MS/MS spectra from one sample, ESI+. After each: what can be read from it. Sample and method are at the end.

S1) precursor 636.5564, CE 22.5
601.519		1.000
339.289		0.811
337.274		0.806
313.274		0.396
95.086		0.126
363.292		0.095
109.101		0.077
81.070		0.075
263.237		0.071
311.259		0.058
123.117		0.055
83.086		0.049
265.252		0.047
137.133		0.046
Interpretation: DG 36:3, C39H70O5, [M+NH4]+; diacylglycerol by its class-specific fragments. Only the total of carbons and double bonds is known. Retention time: 591 s.
Fragment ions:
81.070: C6H9+
83.086: C6H11+
95.086: C7H11+
109.101: C8H13+
123.117: C9H15+
137.133: C10H17+
263.237: C18H31O+
265.252: C18H33O+
311.259: C19H35O3+
313.274: C19H37O3+
337.274: C21H37O3+
339.289: C21H39O3+
601.519: C39H69O4+ loss of H2O + NH3

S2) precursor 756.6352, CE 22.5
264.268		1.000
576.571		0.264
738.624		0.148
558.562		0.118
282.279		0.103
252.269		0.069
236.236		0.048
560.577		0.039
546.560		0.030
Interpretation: Level 3: HexCer 18:1;O2/20:0 | C44H85NO8 | [M+H]+. Retention time: 591 s.
Fragment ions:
236.236: C16H30N+
252.269: C17H34N+
264.268: C18H34N+
282.279: C18H36NO+
558.562: C38H72NO+ loss of C6H14O7
576.571: C38H74NO2+ loss of C6H12O6
738.624: C44H84NO7+ loss of H2O

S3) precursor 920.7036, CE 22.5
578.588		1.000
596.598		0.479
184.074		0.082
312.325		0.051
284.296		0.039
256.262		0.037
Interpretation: Ion C50H98NO13+, likely [M+H]+ of C50H97NO13; structure open. Confidence 0.98. Retention time: 592 s.
Fragment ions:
312.325: C20H42NO+
578.588: C38H76NO2+
596.598: C38H78NO3+

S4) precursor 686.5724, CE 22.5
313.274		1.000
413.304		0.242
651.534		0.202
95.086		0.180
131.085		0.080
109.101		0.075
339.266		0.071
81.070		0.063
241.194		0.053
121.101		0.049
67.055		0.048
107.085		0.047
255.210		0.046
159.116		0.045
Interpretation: [M+NH4]+ of DG 16:0_24:6, C43H72O5 (rule-based lipid annotation). Double-bond positions are not determined. Retention time: 592 s.
Fragment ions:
67.055: C5H7+
81.070: C6H9+
95.086: C7H11+
107.085: C8H11+
109.101: C8H13+
121.101: C9H13+
131.085: C10H11+
159.116: C12H15+
241.194: C18H25+
255.210: C19H27+
313.274: C19H37O3+
339.266: C24H35O+
413.304: C27H41O3+
651.534: C43H71O4+ loss of H2O + NH3

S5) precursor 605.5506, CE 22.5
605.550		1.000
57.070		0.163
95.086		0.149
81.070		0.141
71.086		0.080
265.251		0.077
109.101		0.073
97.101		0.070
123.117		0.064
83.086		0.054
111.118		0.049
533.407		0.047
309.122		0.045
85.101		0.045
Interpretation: Composition C39H73O4+; not identified further. Likely class: Glycerolipids. Confidence 0.99. Retention time: 592 s.
Fragment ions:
57.070: C4H9+
71.086: C5H11+
81.070: C6H9+
83.086: C6H11+
85.101: C6H13+
95.086: C7H11+
97.101: C7H13+
109.101: C8H13+
111.118: C8H15+
123.117: C9H15+
265.251: C18H33O+
605.550: precursor

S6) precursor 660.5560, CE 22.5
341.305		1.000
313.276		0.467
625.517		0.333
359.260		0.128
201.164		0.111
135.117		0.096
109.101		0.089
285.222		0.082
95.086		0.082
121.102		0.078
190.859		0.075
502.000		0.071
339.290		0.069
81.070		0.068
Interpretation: Composition C41H74NO5+; not identified further. Confidence 0.99. Retention time: 594 s.
Fragment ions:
81.070: C6H9+
95.086: C7H11+
109.101: C8H13+
121.102: C9H13+
135.117: C10H15+
201.164: C15H21+
285.222: C20H29O+
313.276: C22H35N+•
339.290: C21H39O3+
341.305: C21H41O3+
359.260: C23H35O3+
625.517: C41H69O4+ loss of H2O + NH3

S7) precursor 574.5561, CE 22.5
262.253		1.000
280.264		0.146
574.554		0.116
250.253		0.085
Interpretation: Composition C38H72NO2+; not identified further. Confidence 1.00. Retention time: 594 s.
Fragment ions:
250.253: C17H32N+
262.253: C18H32N+
280.264: C18H34NO+
574.554: precursor

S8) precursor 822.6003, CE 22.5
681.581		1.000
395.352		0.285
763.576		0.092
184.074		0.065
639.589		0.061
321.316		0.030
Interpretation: Composition C47H85NO8P+; not identified further. Confidence 0.99. Retention time: 596 s.
Fragment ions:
184.074: C5H15NO4P+
395.352: C25H47O3+
639.589: C40H79O5+ loss of C7H6NO3P
681.581: C45H77O4+ loss of C2H8NO4P

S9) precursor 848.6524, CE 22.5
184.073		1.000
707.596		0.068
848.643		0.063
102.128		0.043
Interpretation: [M+H]+ of PC O-42:6, C50H90NO7P (rule-based lipid annotation). Only the total of carbons and double bonds is known. Retention time: 596 s.
Fragment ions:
102.128: C6H16N+
184.073: C5H15NO4P+
848.643: precursor

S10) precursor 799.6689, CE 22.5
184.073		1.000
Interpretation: Lipid SM 41:2;O2 (C46H91N2O6P, [M+H]+); chains and positions are not fixed. Confidence 1.00. Retention time: 597 s.
Fragment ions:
184.073: C5H15NO4P+

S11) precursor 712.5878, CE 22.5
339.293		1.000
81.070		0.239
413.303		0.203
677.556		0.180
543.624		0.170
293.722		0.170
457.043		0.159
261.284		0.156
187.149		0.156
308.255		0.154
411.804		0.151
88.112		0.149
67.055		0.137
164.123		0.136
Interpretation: Composition C45H78NO5+; not identified further. Likely class: Glycerolipids. Confidence 1.00. Retention time: 597 s.
Fragment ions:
67.055: C5H7+
81.070: C6H9+
187.149: C14H19+
339.293: C24H37N+•
413.303: C27H41O3+

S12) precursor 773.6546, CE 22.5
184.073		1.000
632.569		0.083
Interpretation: Lipid SM 39:1;O2 (C44H89N2O6P, [M+H]+); chains and positions are not fixed. Confidence 0.97. Retention time: 598 s.
Fragment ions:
184.073: C5H15NO4P+

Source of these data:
Organism: Homo sapiens
MS platform: Thermo Q Exactive Orbitrap
Sample metadata: strain: HepG2; method: Reversed phase; Acquity CSH C18 (100 x 2.1mm, 1.7um); treatment: desaturase inhibitor; time: 24 h; material: HepG2 cells; variable: SDC_i
Data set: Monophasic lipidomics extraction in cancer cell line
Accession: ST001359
